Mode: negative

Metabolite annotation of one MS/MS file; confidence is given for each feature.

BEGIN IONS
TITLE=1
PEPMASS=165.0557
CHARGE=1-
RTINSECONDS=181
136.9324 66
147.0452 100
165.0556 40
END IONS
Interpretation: Ion formula C9H9O3-; adduct and structure open.
Peak formulas, by exact mass: 165.0556 C9H9O3- (precursor); 147.0452 C9H7O2-

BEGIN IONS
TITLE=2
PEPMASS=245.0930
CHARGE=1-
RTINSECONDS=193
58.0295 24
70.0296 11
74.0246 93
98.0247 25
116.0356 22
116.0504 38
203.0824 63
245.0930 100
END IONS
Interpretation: Level 2: N-Acetyltryptophan | C13H14N2O3 | [M-H]- | CC(O)=NC(Cc1c[nH]c2ccccc12)C(=O)O.
Peak formulas, by exact mass: 245.0930 C13H13N2O3- (precursor); 203.0824 C11H11N2O2-; 116.0504 C8H6N- (*c1c[nH]c2ccccc12); 116.0356 C4H6NO3- (*C(N=C(C)O)C(=O)O); 98.0247 C4H4NO2-; 74.0246 C2H4NO2- glycinate; 70.0296 C3H4NO-; 58.0295 C2H4NO-

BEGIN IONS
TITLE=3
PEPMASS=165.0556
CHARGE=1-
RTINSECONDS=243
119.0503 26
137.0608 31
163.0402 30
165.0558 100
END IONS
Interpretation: Ion formula C9H9O3-; adduct and structure open.
Peak formulas, by exact mass: 165.0558 C9H9O3- (precursor); 137.0608 C8H9O2-; 119.0503 C8H7O-

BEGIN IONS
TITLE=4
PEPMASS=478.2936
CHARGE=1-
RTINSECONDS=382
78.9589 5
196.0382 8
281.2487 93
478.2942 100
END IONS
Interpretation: LPE 18:1, C23H46NO7P, [M-H]-; lysophosphatidylethanolamine by its class-specific fragments.
Peak formulas, by exact mass: 478.2942 C23H45NO7P- (precursor); 281.2487 C18H33O2-; 196.0382 C5H11NO5P-; 78.9589 O3P-

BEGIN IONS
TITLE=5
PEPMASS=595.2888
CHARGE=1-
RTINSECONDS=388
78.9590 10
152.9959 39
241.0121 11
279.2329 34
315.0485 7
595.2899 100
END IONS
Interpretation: LPI 18:2, C27H49O12P, [M-H]-; lysophosphatidylinositol by its class-specific fragments.
Peak formulas, by exact mass: 595.2899 C27H48O12P- (precursor); 315.0485 C9H16O10P-; 279.2329 C18H31O2-; 241.0121 C6H10O8P-; 152.9959 C3H6O5P-; 78.9590 O3P-

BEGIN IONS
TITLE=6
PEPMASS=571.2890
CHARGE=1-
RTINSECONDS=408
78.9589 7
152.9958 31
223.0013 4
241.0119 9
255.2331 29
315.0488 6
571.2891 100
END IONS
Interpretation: Fragments are those of a lysophosphatidylinositol. Mass fits LPI 16:0, C25H49O12P, as [M-H]-.
Peak formulas, by exact mass: 571.2891 C25H48O12P- (precursor); 315.0488 C9H16O10P-; 255.2331 C16H31O2-; 241.0119 C6H10O8P-; 223.0013 C6H8O7P-; 152.9958 C3H6O5P-; 78.9589 O3P-

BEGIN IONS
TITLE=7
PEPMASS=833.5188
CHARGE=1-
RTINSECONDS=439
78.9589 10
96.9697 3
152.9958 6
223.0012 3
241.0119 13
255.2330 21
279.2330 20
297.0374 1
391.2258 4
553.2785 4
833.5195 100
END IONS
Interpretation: Lipid: PI 16:0_18:2 (C43H79O13P, [M-H]-).
Peak formulas, by exact mass: 833.5195 C43H78O13P- (precursor); 553.2785 C25H46O11P-; 391.2258 C19H36O6P-; 297.0374 C9H14O9P-; 279.2330 C18H31O2-; 255.2330 C16H31O2-; 241.0119 C6H10O8P-; 223.0012 C6H8O7P-; 152.9958 C3H6O5P-; 96.9697 H2O4P-; 78.9589 O3P-

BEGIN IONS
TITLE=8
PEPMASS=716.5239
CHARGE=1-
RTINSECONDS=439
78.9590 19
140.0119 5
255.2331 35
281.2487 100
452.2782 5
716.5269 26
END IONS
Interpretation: Fragments are those of a phosphatidylethanolamine. Mass fits PE 16:0_18:1, C39H76NO8P, as [M-H]-.
Peak formulas, by exact mass: 716.5269 C39H75NO8P- (precursor); 452.2782 C21H43NO7P-; 281.2487 C18H33O2-; 255.2331 C16H31O2-; 140.0119 C2H7NO4P-; 78.9590 O3P-

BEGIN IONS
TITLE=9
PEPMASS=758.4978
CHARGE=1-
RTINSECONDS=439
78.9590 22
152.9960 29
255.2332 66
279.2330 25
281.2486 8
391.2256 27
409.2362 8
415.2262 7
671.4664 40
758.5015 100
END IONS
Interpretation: Lipid: PS 16:0_18:2 (C40H74NO10P, [M-H]-).
Peak formulas, by exact mass: 758.5015 C40H73NO10P- (precursor); 671.4664 C37H68O8P-; 415.2262 C21H36O6P-; 409.2362 C19H38O7P-; 391.2256 C19H36O6P-; 281.2486 C18H33O2-; 279.2330 C18H31O2-; 255.2332 C16H31O2-; 152.9960 C3H6O5P-; 78.9590 O3P-

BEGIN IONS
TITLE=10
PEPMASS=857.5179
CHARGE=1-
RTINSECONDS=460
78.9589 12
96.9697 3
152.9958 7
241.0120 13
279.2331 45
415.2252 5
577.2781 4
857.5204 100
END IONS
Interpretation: phosphatidylinositol; PI 18:2_18:2; C45H79O13P; [M-H]-.
Peak formulas, by exact mass: 857.5204 C45H78O13P- (precursor); 577.2781 C27H46O11P-; 415.2252 C21H36O6P-; 279.2331 C18H31O2-; 241.0120 C6H10O8P-; 152.9958 C3H6O5P-; 96.9697 H2O4P-; 78.9589 O3P-

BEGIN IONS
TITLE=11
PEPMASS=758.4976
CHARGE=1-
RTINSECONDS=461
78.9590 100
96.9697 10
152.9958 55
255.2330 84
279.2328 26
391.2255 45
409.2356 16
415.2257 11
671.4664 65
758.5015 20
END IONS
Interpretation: phosphatidylserine; PS 16:0_18:2; C40H74NO10P; [M-H]-.
Peak formulas, by exact mass: 758.5015 C40H73NO10P- (precursor); 671.4664 C37H68O8P-; 415.2257 C21H36O6P-; 409.2356 C19H38O7P-; 391.2255 C19H36O6P-; 279.2328 C18H31O2-; 255.2330 C16H31O2-; 152.9958 C3H6O5P-; 96.9697 H2O4P-; 78.9590 O3P-

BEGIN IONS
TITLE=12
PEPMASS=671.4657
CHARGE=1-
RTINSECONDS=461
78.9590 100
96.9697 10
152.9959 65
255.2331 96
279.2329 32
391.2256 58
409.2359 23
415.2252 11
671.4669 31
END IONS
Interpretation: Level 3: PA 16:0_18:2 | C37H69O8P | [M-H]-. May be an in-source fragment of 11.
Peak formulas, by exact mass: 671.4669 C37H68O8P- (precursor); 415.2252 C21H36O6P-; 409.2359 C19H38O7P-; 391.2256 C19H36O6P-; 279.2329 C18H31O2-; 255.2331 C16H31O2-; 152.9959 C3H6O5P-; 96.9697 H2O4P-; 78.9590 O3P-

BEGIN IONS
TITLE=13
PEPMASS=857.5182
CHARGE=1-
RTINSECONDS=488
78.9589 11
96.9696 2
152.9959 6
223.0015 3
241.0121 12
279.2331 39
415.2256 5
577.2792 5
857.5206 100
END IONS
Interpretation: Lipid: PI 18:2_18:2 (C45H79O13P, [M-H]-).
Peak formulas, by exact mass: 857.5206 C45H78O13P- (precursor); 577.2792 C27H46O11P-; 415.2256 C21H36O6P-; 279.2331 C18H31O2-; 241.0121 C6H10O8P-; 223.0015 C6H8O7P-; 152.9959 C3H6O5P-; 96.9696 H2O4P-; 78.9589 O3P-

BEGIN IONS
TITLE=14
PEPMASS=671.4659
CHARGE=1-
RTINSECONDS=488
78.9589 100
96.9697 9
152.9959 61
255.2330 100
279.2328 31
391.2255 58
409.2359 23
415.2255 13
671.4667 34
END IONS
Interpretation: Lipid: PA 16:0_18:2 (C37H69O8P, [M-H]-). Chain lengths come from the fragments; sn-positions and double-bond positions are open.
Peak formulas, by exact mass: 671.4667 C37H68O8P- (precursor); 415.2255 C21H36O6P-; 409.2359 C19H38O7P-; 391.2255 C19H36O6P-; 279.2328 C18H31O2-; 255.2330 C16H31O2-; 152.9959 C3H6O5P-; 96.9697 H2O4P-; 78.9589 O3P-

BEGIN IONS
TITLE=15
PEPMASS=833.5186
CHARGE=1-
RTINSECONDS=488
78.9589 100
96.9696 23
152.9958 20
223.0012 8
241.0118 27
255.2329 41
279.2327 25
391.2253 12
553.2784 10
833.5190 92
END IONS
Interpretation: PI 16:0_18:2, C43H79O13P, [M-H]-; phosphatidylinositol by its class-specific fragments.
Peak formulas, by exact mass: 833.5190 C43H78O13P- (precursor); 553.2784 C25H46O11P-; 391.2253 C19H36O6P-; 279.2327 C18H31O2-; 255.2329 C16H31O2-; 241.0118 C6H10O8P-; 223.0012 C6H8O7P-; 152.9958 C3H6O5P-; 96.9696 H2O4P-; 78.9589 O3P-

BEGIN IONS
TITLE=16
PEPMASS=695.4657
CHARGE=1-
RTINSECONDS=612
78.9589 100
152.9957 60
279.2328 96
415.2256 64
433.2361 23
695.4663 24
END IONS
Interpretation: [M-H]- of PA 18:2_18:2, C39H69O8P (rule-based lipid annotation).
Peak formulas, by exact mass: 695.4663 C39H68O8P- (precursor); 433.2361 C21H38O7P-; 415.2256 C21H36O6P-; 279.2328 C18H31O2-; 152.9957 C3H6O5P-; 78.9589 O3P-

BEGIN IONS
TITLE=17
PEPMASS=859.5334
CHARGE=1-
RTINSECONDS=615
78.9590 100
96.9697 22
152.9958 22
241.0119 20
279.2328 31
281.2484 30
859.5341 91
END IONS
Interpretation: Lipid: PI 18:1_18:2 (C45H81O13P, [M-H]-).
Peak formulas, by exact mass: 859.5341 C45H80O13P- (precursor); 281.2484 C18H33O2-; 279.2328 C18H31O2-; 241.0119 C6H10O8P-; 152.9958 C3H6O5P-; 96.9697 H2O4P-; 78.9590 O3P-

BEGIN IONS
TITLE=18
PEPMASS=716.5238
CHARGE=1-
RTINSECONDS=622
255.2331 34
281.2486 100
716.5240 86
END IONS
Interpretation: [M-H]- of PE 16:0_18:1, C39H76NO8P (rule-based lipid annotation). Chain lengths come from the fragments; sn-positions and double-bond positions are open.
Peak formulas, by exact mass: 716.5240 C39H75NO8P- (precursor); 281.2486 C18H33O2-; 255.2331 C16H31O2-

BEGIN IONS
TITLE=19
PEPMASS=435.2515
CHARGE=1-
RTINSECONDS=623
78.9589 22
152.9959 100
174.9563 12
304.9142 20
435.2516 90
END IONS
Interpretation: C21H40O7P-; most likely C21H41O7P as [M-H]-. No structure assigned.
Peak formulas, by exact mass: 435.2516 C21H40O7P- (precursor); 152.9959 C3H6O5P-; 78.9589 O3P-
